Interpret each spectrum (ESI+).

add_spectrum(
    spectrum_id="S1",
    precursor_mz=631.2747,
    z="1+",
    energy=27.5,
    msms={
    83.0498: (100, "C5H7O+"),
    55.0551: (56, "C4H7+"),
    387.1801: (41, "C22H27O6+"),
    355.1541: (16, "C21H23O5+"),
    323.1277: (6, "C20H19O4+"),
    356.1607: 5,
    313.1076: (4, "C18H17O5+"),
    388.1839: 4,
    295.1324: 4,
    345.1334: 4
}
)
Composition C33H43O12+; not identified further. Confidence 0.95.

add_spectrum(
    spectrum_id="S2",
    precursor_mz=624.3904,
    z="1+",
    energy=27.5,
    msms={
    203.1796: (100, "C15H23+"),
    387.1801: (56, "C22H27O6+"),
    95.0861: (44, "C7H11+"),
    105.0703: (43, "C8H9+"),
    147.1169: (29, "C11H15+"),
    119.0858: (28, "C9H11+"),
    133.1013: (21, "C10H13+"),
    606.2800: 17,
    81.0706: (17, "C6H9+"),
    546.2574: 14
}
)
Likely formula C37H50O7 ([M+NH4]+, ion C37H54NO7+). Confidence 0.90.

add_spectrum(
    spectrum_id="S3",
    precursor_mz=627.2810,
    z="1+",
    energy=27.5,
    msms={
    627.2813: (100, "C35H39N4O7+ precursor"),
    567.2599: (79, "C33H35N4O5+ (C2H4O2 lost)"),
    595.2549: (53, "C34H35N4O6+ (CH4O lost)"),
    243.1129: (30, "C14H15N2O2+"),
    465.1883: 15,
    549.2493: (14, "C33H33N4O4+ (C2H6O3 lost)"),
    325.1547: (12, "C19H21N2O3+"),
    568.2634: 11,
    267.1126: (9, "C16H15N2O2+"),
    596.2568: 8
}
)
Likely formula C35H38N4O7 ([M+H]+, ion C35H39N4O7+). Class: Tetrapyrroles and derivatives. Confidence 0.98.
Ranked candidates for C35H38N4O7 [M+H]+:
- C=CC1=C(C)C(=CC2=NC(=C3c4[nH]c(Cc5[nH]c(C=O)c(C)c5CC)c(C)c4C(=O)C3C(=O)OC)C(CCC(=O)O)C2C)NC1=O (0.11)
- something else (0.89)

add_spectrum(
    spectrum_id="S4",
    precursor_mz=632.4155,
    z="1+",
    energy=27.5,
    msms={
    387.1802: (100, "C22H27O6+"),
    356.1613: (86, "C21H24O5+•"),
    355.1540: 69,
    341.1380: (27, "C20H21O5+"),
    309.1121: (15, "C19H17O4+"),
    285.0754: (14, "C16H13O5+"),
    323.1270: 11,
    340.1302: (10, "C20H20O5+•"),
    281.1173: (10, "C18H17O3+"),
    314.1138: 9
}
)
Likely formula C36H54O8 ([M+NH4]+, ion C36H58NO8+). Class: Tannins. Confidence 0.93.

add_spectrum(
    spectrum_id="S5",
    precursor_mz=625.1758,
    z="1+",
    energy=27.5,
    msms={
    317.0654: (100, "C16H13O7+"),
    85.0290: (18, "C4H5O2+"),
    71.0499: (15, "C4H7O+"),
    302.0421: (11, "C15H10O7+•"),
    153.0181: (6, "C7H5O4+"),
    318.0688: 5,
    129.0547: 4,
    274.0473: 4,
    285.0394: 3,
    57.0344: 2
}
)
Composition C28H33O16+; not identified further. Class: Flavonoids. Confidence 1.00.

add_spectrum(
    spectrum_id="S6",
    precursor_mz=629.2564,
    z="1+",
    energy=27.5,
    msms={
    629.2563: (100, "C31H42NaO12+ precursor"),
    567.2558: (19, "C30H40NaO9+ (CH2O3 lost)"),
    539.2615: (6, "C29H40NaO8+ (C2H2O4 lost)"),
    507.2339: 2,
    568.2618: 2,
    469.2190: 2,
    523.2679: (2, "C29H40NaO7+"),
    549.2471: (1, "C30H38NaO8+ (CH4O4 lost)"),
    81.0707: (1, "C6H9+"),
    540.2655: 1
}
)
Likely formula C31H42O12 ([M+Na]+, ion C31H42NaO12+). Confidence 0.97.

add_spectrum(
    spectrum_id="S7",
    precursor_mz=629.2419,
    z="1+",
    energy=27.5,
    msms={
    467.1891: (100, "C21H32NaO10+"),
    629.2419: (91, "C27H42NaO15+ precursor"),
    468.1927: 8,
    449.1794: (5, "C21H30NaO9+"),
    287.1259: (5, "C15H20NaO4+"),
    163.0394: 3,
    105.0696: 2,
    305.1359: 2,
    203.0525: 1,
    123.0440: 1
}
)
Likely formula C27H42O15 ([M+Na]+, ion C27H42NaO15+). Confidence 0.94.

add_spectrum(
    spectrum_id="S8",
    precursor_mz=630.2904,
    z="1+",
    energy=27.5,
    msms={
    83.0498: (100, "C5H7O+"),
    55.0551: (94, "C4H7+"),
    435.1804: (80, "C26H27O6+"),
    137.0598: (63, "C8H9O2+"),
    453.1910: (46, "C26H29O7+"),
    81.0706: (45, "C6H9+"),
    495.2015: (44, "C28H31O8+"),
    109.0652: (30, "C7H9O+"),
    417.1699: 23,
    477.1905: 22
}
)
Likely formula C33H40O11 ([M+NH4]+, ion C33H44NO11+). Confidence 0.99.

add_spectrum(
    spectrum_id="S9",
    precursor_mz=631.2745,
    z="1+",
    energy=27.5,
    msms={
    83.0498: (100, "C5H7O+"),
    55.0551: (53, "C4H7+"),
    387.1798: (41, "C22H27O6+"),
    355.1538: (17, "C21H23O5+"),
    323.1275: (7, "C20H19O4+"),
    356.1605: 5,
    313.1071: (4, "C18H17O5+"),
    295.1321: 4,
    85.0290: (4, "C4H5O2+"),
    388.1833: 4
}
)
Composition C33H43O12+; not identified further. Confidence 0.95.

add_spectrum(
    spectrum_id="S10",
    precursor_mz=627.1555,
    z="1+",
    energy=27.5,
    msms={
    319.0447: (100, "C15H11O8+"),
    85.0291: (16, "C4H5O2+"),
    71.0499: (12, "C4H7O+"),
    153.0182: (8, "C7H5O4+"),
    320.0482: 5,
    303.0495: (5, "C15H11O7+"),
    129.0547: (4, "C6H9O3+"),
    245.0445: (4, "C13H9O5+"),
    273.0389: (4, "C14H9O6+"),
    165.0186: (3, "C8H5O4+")
}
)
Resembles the [M+H]+ spectrum of a known compound (CC1OC(OCC2OC(Oc3c(-c4cccc(O)c4O)oc4cc(O)cc(O)c4c3=O)C(O)C(O)C2O)C(O)C(O)C1O, m/z 611.1607); the precursor differs by +O. Likely C27H30O17, observed as [M+H]+. Most simply an extra oxygen (hydroxylated or oxidized form), position undetermined.

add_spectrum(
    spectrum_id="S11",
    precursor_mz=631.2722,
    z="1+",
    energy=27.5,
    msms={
    631.2721: (100, "C31H44NaO12+ precursor"),
    571.2511: (31, "C29H40NaO10+ (C2H4O2 lost)"),
    469.2200: (25, "C25H34NaO7+"),
    527.2617: (11, "C28H40NaO8+"),
    529.2413: (11, "C27H38NaO9+"),
    543.2593: (7, "C30H39O9+ (CH5NaO3 lost)"),
    572.2516: 4,
    470.2241: 3,
    137.0599: (3, "C8H9O2+"),
    509.2513: (3, "C28H38NaO7+")
}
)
Likely formula C31H44O12 ([M+Na]+, ion C31H44NaO12+). Confidence 0.95.

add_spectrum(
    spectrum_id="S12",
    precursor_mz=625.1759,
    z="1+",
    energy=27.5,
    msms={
    317.0654: (100, "C16H13O7+"),
    85.0290: (16, "C4H5O2+"),
    71.0499: (10, "C4H7O+"),
    302.0420: (10, "C15H10O7+•"),
    153.0182: (5, "C7H5O4+"),
    318.0693: 5,
    274.0471: 4,
    129.0547: (3, "C6H9O3+"),
    285.0396: (3, "C15H9O6+"),
    229.0493: (3, "C13H9O4+")
}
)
Level 2: isorhamnetin-3-O-rutinoside | C28H32O16 | [M+H]+ | c1c(-c2oc3cc(O)cc(O)c3c(=O)c2OC2OC(COC3OC(C)C(O)C(O)C3O)C(O)C(O)C2O)ccc(O)c1OC Alternative with the same formula: COc1cc(-c2oc3cc(O)cc(O)c3c(=O)c2OCC2OC(OC3OC(C)C(O)C(O)C3O)C(O)C(O)C2O)ccc1O. (Phenylpropanoids and polyketides / Flavonoids).

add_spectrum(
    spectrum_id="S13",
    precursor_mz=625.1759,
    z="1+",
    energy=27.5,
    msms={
    317.0653: (100, "C16H13O7+"),
    85.0290: (14, "C4H5O2+"),
    302.0419: (12, "C15H10O7+•"),
    71.0499: (11, "C4H7O+"),
    318.0688: 6,
    153.0181: (5, "C7H5O4+"),
    285.0392: (4, "C15H9O6+"),
    129.0547: 4,
    274.0468: 4,
    229.0496: 3
}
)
Composition C28H33O16+; not identified further. Confidence 1.00.

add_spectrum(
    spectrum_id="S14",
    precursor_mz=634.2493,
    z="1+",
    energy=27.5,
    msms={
    383.1124: (100, "C21H19O7+"),
    83.0498: (40, "C5H7O+"),
    353.1019: (40, "C20H17O6+"),
    293.0802: 36,
    55.0551: (27, "C4H7+"),
    343.1176: (27, "C19H19O6+"),
    355.1174: (27, "C20H19O6+"),
    265.0861: (26, "C17H13O3+"),
    323.0907: 25,
    301.0707: (21, "C16H13O6+")
}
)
Likely formula C31H36O13 ([M+NH4]+, ion C31H40NO13+). Confidence 0.99.

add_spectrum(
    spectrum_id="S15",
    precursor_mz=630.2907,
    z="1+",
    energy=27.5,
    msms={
    83.0498: (100, "C5H7O+"),
    55.0551: (79, "C4H7+"),
    435.1805: (58, "C26H27O6+"),
    137.0598: (42, "C8H9O2+"),
    495.2013: (40, "C28H31O8+"),
    453.1909: (39, "C26H29O7+"),
    81.0706: (26, "C6H9+"),
    477.1907: 21,
    109.0652: (16, "C7H9O+"),
    417.1698: 15
}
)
Likely formula C33H40O11 ([M+NH4]+, ion C33H44NO11+). Confidence 1.00.

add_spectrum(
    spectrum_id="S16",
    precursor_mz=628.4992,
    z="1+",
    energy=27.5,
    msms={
    89.0603: (100, "C4H9O2+"),
    133.0860: (54, "C6H13O3+"),
    71.0863: (30, "C5H11+"),
    57.0708: (29, "C4H9+"),
    177.1122: (20, "C8H17O4+"),
    85.1018: (18, "C6H13+"),
    73.0655: (9, "C4H9O+"),
    87.0447: (7, "C4H7O2+"),
    355.1541: 7,
    285.2794: (6, "C18H37O2+")
}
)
Likely formula C32H66O10 ([M+NH4]+, ion C32H70NO10+). Class: Organooxygen compounds. Confidence 0.97.
Ranked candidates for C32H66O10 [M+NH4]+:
- CCCCCCCCCCCCCCOCCOCCOCCOCCOCCOCCOCCOCCOCCO (0.50)
- something else (0.50)

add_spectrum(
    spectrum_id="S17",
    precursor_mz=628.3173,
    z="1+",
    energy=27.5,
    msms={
    133.0497: (100, "C5H9O4+"),
    115.0393: (85, "C5H7O3+"),
    97.0289: (80, "C5H5O2+"),
    69.0343: (79, "C4H5O+"),
    85.0291: (54, "C4H5O2+"),
    87.0447: (43, "C4H7O2+"),
    57.0344: (23, "C3H5O+"),
    229.0707: (21, "C10H13O6+"),
    73.0292: (14, "C3H5O2+"),
    127.0391: (13, "C6H7O3+")
}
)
Likely formula C27H46O15 ([M+NH4]+, ion C27H50NO15+). Confidence 0.94.

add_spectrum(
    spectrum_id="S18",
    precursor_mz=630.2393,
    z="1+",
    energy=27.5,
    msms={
    177.0547: (100, "C10H9O3+"),
    209.0809: (63, "C11H13O4+"),
    149.0599: (18, "C9H9O2+"),
    131.0493: (18, "C9H7O+"),
    159.0442: (13, "C10H7O2+"),
    121.0651: (11, "C8H9O+"),
    137.0598: (9, "C8H9O2+"),
    107.0496: (8, "C7H7O+"),
    103.0548: (8, "C8H7+"),
    225.0757: (8, "C11H13O5+")
}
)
Likely formula C28H36O15 ([M+NH4]+, ion C28H40NO15+). Confidence 0.99.

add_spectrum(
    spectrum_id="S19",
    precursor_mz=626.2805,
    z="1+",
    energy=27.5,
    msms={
    387.1801: (100, "C22H27O6+"),
    429.1909: (68, "C24H29O7+"),
    355.1541: (42, "C21H23O5+"),
    549.2327: (18, "C28H37O11+ (C2H7NO2 lost)"),
    323.1273: (15, "C20H19O4+"),
    313.1070: (13, "C18H17O5+"),
    299.0915: (11, "C17H15O5+"),
    356.1605: 11,
    295.1325: (10, "C19H19O3+"),
    372.1565: 9
}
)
Likely formula C30H40O13 ([M+NH4]+, ion C30H44NO13+). Confidence 0.99.

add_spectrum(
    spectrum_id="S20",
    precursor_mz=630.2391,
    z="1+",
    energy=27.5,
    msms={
    177.0547: (100, "C10H9O3+"),
    209.0809: (59, "C11H13O4+"),
    149.0599: (18, "C9H9O2+"),
    131.0493: (17, "C9H7O+"),
    159.0442: (12, "C10H7O2+"),
    121.0651: (11, "C8H9O+"),
    85.0291: (10, "C4H5O2+"),
    193.0498: (9, "C10H9O4+"),
    225.0755: (9, "C11H13O5+"),
    107.0495: (9, "C7H7O+")
}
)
Likely formula C28H36O15 ([M+NH4]+, ion C28H40NO15+). Confidence 0.99.

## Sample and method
Species named by the depositors: Schisandra chinensis
Instrument: Q Exactive
Title: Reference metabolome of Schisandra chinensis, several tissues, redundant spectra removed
